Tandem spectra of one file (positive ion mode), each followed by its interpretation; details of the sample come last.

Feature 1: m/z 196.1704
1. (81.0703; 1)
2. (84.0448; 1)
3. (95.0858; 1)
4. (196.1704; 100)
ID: Ion formula C12H22NO+; adduct and structure open. Confidence 1.00. RT 407 s. CE 30.
Peak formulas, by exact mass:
m/z 81.0703 C6H9+
m/z 84.0448 C4H6NO+
m/z 95.0858 C7H11+
m/z 196.1704 C12H22NO+ (precursor)

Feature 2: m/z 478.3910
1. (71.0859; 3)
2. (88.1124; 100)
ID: Ion formula C29H52NO4+; adduct and structure open. Class: Steroids and steroid derivatives. Confidence 0.91. RT 410 s. CE 30.
Peak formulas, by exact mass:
m/z 88.1124 C5H14N+

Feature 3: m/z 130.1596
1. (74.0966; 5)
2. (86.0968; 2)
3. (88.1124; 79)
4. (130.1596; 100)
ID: Ion formula C8H20N+; adduct and structure open. Confidence 1.00. RT 409 s. CE 30.
Peak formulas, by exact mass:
m/z 74.0966 C4H12N+ loss of C4H8
m/z 88.1124 C5H14N+ loss of C3H6
m/z 130.1596 C8H20N+ (precursor)

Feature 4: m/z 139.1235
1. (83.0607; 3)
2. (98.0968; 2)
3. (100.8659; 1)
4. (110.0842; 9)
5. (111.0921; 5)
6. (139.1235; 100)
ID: C8H15N2+; most likely C8H14N2 as [M+H]+. No structure assigned. Confidence 0.76. RT 409 s. CE 30.
Peak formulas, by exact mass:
m/z 83.0607 C4H7N2+ loss of C4H8
m/z 98.0968 C6H12N+ loss of C2H3N
m/z 111.0921 C6H11N2+ loss of C2H4
m/z 139.1235 C8H15N2+ (precursor)

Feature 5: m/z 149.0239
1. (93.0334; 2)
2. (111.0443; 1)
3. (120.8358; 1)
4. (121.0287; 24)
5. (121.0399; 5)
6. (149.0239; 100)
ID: Ion formula C8H5O3+; adduct and structure open. Possibly formed in the source. Confidence 1.00. RT 408 s. CE 30.
Peak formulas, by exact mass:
m/z 93.0334 C6H5O+ loss of C2O2
m/z 121.0287 C7H5O2+ loss of CO
m/z 149.0239 C8H5O3+ (precursor)

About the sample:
Sample origin: Homo sapiens
MS platform: Thermo Q Exactive Plus Orbitrap
Time: time point 16
Method: CSH, positive mode
Material: jejunum lumen supernatant
Run details: factor: Time point 16
Study: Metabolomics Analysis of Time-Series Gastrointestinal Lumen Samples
